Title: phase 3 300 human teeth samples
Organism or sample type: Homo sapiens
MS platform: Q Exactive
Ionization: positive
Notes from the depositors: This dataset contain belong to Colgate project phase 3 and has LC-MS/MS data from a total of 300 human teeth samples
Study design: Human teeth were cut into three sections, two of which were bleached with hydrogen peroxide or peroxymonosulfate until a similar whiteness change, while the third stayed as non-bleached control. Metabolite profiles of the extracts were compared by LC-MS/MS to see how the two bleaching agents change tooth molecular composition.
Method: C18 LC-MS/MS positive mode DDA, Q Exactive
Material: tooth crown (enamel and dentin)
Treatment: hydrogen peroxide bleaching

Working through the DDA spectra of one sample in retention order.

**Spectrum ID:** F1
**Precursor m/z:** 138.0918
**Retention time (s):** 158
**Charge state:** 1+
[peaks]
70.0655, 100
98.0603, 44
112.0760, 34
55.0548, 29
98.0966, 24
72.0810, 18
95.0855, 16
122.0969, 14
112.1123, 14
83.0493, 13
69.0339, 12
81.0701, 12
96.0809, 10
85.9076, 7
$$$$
Fragments: 112.0760 C6H10NO+, 98.0603 C5H8NO+, 95.0855 C7H11+, 72.0810 C4H10N+, 70.0655 C4H8N+, 55.0548 C4H7+. Ion formula C8H12NO+; adduct and structure open. Confidence 0.97.

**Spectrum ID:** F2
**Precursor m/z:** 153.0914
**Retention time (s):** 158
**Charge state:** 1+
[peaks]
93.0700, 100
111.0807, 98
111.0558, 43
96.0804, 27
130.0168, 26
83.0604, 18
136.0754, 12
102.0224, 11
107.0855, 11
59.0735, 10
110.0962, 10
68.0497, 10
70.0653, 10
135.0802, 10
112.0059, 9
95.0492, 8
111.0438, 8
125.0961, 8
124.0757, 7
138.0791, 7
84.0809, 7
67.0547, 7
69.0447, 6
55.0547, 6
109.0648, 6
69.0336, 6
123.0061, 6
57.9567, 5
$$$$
Main product ions: 111.0807 C7H11O+, 93.0700 C7H9+. Ion formula C9H13O2+; adduct and structure open. Confidence 0.99.

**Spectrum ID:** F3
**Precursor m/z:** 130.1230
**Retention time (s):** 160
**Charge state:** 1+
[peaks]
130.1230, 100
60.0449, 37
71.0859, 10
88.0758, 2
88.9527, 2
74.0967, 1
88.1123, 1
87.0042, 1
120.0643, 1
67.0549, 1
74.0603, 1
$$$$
Assigned ions: 88.0758 C4H10NO+, 71.0859 C5H11+, 60.0449 C2H6NO+. Ion C7H16NO+, likely [M+H]+ of C7H15NO; structure open. Confidence 0.97.
Possible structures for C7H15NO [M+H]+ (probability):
  N-pentylacetamide, CCCCCNC(C)=O (0.07)
  N-(3-Methylbutyl)acetamide, CC(=O)NCCC(C)C (0.04)
  something else (0.89)

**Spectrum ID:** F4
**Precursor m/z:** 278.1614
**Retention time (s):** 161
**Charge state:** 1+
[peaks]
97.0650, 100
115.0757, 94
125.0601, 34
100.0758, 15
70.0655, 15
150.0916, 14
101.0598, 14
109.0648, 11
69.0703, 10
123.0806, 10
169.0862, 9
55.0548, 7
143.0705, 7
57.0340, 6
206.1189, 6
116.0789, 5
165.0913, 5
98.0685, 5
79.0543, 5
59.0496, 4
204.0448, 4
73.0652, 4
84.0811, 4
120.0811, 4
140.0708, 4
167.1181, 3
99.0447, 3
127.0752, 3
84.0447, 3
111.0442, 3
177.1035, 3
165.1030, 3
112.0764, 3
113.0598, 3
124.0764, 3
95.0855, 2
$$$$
Fragments: 125.0601 C7H9O2+, 115.0757 C6H11O2+, 97.0650 C6H9O+. Ion C12H24NO6+, likely [M+NH4]+ of C12H20O6; structure open. Confidence 0.90.

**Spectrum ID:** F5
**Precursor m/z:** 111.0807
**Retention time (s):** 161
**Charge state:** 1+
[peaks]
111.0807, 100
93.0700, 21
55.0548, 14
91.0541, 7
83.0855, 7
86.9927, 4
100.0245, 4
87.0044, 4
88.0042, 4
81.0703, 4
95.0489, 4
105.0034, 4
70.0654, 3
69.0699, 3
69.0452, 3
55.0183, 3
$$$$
Peaks explained: 93.0700 C7H9+, 83.0855 C6H11+, 81.0703 C6H9+, 55.0548 C4H7+. Level 4: C7H11O+. May be an in-source fragment of F2.

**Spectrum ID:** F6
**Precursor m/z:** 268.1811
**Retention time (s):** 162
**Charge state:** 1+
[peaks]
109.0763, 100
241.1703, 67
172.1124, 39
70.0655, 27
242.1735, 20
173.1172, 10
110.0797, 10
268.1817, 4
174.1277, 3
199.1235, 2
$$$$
Fragment formulas: 241.1703 C16H21N2+, 109.0763 C6H9N2+. Ion formula C17H22N3+; adduct and structure open. Confidence 0.99.

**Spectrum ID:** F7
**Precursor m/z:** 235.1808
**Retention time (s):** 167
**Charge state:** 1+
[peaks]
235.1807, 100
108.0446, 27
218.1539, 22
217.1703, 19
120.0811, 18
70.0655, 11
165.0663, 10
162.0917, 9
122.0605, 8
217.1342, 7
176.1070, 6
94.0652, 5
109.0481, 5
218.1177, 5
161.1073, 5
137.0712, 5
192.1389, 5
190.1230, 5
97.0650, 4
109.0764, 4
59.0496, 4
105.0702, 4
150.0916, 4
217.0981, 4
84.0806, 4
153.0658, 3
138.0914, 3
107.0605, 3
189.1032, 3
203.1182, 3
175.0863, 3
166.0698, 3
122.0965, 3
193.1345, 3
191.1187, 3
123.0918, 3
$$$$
Assigned ions: 218.1539 C14H20NO+, 217.1703 C14H21N2+, 162.0917 C10H12NO+, 120.0811 C8H10N+, 108.0446 C6H6NO+, 70.0655 C4H8N+. Ion C14H23N2O+, likely [M+H]+ of C14H22N2O; structure open. Confidence 0.71.

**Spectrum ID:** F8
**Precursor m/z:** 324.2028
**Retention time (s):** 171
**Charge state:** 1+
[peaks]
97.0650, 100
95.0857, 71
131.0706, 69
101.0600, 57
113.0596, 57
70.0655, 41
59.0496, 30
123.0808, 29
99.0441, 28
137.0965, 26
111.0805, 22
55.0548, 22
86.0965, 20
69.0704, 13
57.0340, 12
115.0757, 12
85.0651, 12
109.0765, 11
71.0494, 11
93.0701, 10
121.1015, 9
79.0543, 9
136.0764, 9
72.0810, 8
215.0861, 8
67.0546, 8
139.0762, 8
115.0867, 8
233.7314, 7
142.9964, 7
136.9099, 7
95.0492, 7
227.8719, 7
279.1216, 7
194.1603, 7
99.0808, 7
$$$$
Main product ions: 131.0706 C6H11O3+, 113.0596 C6H9O2+, 101.0600 C5H9O2+, 97.0650 C6H9O+, 95.0857 C7H11+, 59.0496 C3H7O+. Ion formula C14H30NO7+; adduct and structure open. Confidence 0.98.

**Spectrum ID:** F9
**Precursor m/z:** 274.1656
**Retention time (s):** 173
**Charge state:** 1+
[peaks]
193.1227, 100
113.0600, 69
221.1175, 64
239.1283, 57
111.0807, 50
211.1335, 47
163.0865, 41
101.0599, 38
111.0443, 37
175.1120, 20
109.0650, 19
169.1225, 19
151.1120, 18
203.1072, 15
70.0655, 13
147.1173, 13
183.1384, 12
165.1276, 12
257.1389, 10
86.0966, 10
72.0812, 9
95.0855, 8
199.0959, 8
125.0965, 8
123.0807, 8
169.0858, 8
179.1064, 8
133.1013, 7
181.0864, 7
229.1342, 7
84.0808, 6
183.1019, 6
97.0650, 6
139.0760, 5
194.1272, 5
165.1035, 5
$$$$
Assigned ions: 221.1175 C13H17O3+, 193.1227 C12H17O2+, 113.0600 C6H9O2+. Ion C13H24NO5+, likely [M+NH4]+ of C13H20O5; structure open. Confidence 0.96.
Possible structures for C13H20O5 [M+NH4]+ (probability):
  CC1CC(C)(C2OC(=O)C(C)C(O)C2C)OC1=O (0.37)
  CC(=O)C1(C)CC2(O)CC(C)(C(C)=O)OC2(C)O1 (0.08)
  something else (0.55)

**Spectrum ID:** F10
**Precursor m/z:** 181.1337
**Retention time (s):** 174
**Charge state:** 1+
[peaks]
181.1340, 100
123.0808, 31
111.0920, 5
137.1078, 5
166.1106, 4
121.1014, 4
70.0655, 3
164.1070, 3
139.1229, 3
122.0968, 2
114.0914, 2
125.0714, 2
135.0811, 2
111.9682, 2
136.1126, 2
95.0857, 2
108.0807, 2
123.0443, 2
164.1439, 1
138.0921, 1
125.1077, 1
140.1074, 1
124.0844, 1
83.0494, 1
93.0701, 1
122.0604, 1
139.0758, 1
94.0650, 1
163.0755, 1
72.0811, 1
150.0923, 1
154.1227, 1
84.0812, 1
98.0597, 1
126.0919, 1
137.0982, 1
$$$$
Assigned ions: 137.1078 C8H13N2+, 123.0808 C8H11O+, 121.1014 C9H13+, 111.0920 C6H11N2+. Ion formula C10H17N2O+; adduct and structure open. Confidence 0.98.

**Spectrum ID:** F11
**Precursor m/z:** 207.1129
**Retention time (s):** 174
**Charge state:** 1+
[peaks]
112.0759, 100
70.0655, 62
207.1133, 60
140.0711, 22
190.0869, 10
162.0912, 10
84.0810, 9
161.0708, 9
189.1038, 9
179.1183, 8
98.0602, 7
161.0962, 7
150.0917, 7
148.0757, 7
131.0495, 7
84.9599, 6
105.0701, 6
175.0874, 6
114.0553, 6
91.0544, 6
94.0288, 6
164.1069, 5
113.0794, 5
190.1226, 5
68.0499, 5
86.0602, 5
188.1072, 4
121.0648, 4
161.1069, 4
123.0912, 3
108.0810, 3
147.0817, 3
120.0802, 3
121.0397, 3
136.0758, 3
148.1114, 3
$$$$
Fragments: 112.0759 C6H10NO+, 70.0655 C4H8N+. Ion C11H15N2O2+, likely [M+H]+ of C11H14N2O2; structure open. Confidence 0.95.

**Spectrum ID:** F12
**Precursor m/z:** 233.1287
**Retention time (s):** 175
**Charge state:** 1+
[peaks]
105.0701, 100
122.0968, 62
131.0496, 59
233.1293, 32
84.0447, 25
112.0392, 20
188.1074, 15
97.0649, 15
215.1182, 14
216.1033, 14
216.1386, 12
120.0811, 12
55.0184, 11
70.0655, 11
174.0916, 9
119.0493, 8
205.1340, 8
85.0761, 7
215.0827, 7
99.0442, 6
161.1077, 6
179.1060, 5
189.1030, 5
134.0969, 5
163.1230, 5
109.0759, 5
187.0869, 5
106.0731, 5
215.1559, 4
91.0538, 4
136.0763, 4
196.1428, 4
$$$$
Fragment formulas: 188.1074 C12H14NO+, 131.0496 C9H7O+, 122.0968 C8H12N+, 112.0392 C5H6NO2+, 105.0701 C8H9+, 84.0447 C4H6NO+. Ion C13H17N2O2+, likely [M+H]+ of C13H16N2O2; structure open. Confidence 0.87.
Possible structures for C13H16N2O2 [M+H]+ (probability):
  N-[2-oxo-2-(2-phenylethylamino)ethyl]prop-2-enamide, C=CC(=O)NCC(=O)NCCc1ccccc1 (0.10)
  something else (0.90)

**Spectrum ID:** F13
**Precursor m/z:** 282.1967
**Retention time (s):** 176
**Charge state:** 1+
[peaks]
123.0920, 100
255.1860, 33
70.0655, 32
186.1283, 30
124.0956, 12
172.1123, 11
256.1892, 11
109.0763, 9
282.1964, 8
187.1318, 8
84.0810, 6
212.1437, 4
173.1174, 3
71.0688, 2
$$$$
Main product ions: 255.1860 C17H23N2+, 186.1283 C13H16N+, 172.1123 C12H14N+, 123.0920 C7H11N2+, 109.0763 C6H9N2+, 70.0655 C4H8N+. Ion formula C18H24N3+; adduct and structure open. Confidence 0.96.

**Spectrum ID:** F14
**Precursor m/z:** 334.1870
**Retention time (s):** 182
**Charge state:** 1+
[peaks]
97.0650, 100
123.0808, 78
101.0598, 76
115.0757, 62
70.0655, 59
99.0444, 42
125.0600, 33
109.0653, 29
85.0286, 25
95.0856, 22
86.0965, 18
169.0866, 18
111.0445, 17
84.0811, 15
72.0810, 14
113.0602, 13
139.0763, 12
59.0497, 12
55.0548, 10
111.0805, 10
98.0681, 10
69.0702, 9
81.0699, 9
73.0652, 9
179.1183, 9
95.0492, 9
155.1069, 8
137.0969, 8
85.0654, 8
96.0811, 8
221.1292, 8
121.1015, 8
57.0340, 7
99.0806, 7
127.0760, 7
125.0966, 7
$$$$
Assigned ions: 123.0808 C8H11O+, 101.0598 C5H9O2+, 97.0650 C6H9O+. Ion formula C15H28NO7+; adduct and structure open. Confidence 0.97.

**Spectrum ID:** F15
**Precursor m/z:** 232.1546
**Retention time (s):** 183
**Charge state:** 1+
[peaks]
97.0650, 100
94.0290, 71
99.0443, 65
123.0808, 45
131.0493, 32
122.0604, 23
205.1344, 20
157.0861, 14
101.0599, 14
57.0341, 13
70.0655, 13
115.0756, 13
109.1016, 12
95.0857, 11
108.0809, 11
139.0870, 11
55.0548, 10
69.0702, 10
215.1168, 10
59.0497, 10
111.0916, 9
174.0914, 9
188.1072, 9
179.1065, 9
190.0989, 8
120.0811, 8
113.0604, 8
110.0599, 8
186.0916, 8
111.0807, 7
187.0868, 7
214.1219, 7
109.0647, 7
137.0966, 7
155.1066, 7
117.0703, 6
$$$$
Assigned ions: 157.0861 C8H13O3+, 123.0808 C8H11O+, 99.0443 C5H7O2+, 97.0650 C6H9O+. Ion formula C11H22NO4+; adduct and structure open. Confidence 1.00.

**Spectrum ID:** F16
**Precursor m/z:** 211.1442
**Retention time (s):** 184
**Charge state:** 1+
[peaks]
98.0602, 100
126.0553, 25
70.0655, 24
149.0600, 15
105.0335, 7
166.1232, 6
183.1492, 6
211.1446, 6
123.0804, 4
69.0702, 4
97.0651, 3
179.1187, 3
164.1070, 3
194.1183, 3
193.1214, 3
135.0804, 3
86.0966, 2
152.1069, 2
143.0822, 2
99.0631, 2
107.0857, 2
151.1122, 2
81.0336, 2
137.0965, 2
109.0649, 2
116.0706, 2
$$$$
Fragment formulas: 126.0553 C6H8NO2+, 105.0335 C7H5O+, 98.0602 C5H8NO+, 70.0655 C4H8N+. Ion formula C11H19N2O2+; adduct and structure open. Class: Carboxylic acids and derivatives. Confidence 0.99.

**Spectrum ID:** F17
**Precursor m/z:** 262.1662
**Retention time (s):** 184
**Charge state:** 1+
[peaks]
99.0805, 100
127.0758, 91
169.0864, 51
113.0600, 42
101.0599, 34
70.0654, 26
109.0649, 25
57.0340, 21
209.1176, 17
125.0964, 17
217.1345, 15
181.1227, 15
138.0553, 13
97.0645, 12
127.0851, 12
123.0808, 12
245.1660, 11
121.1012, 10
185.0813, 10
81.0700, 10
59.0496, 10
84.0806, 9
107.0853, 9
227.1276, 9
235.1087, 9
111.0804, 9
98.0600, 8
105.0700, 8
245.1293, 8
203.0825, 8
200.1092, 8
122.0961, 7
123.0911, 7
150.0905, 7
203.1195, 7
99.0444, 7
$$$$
Main product ions: 169.0864 C9H13O3+, 127.0758 C7H11O2+, 99.0805 C6H11O+. Ion formula C12H24NO5+; adduct and structure open. Confidence 0.99.

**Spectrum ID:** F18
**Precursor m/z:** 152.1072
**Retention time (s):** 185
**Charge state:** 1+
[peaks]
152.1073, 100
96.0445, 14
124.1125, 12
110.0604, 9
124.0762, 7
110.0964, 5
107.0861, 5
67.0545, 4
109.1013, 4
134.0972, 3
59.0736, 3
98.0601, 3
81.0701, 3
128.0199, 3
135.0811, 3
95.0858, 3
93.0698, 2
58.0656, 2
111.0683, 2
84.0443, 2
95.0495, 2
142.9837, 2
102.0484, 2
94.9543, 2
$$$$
Assigned ions: 124.1125 C8H14N+, 96.0445 C5H6NO+. Ion formula C9H14NO+; adduct and structure open. Confidence 0.99.
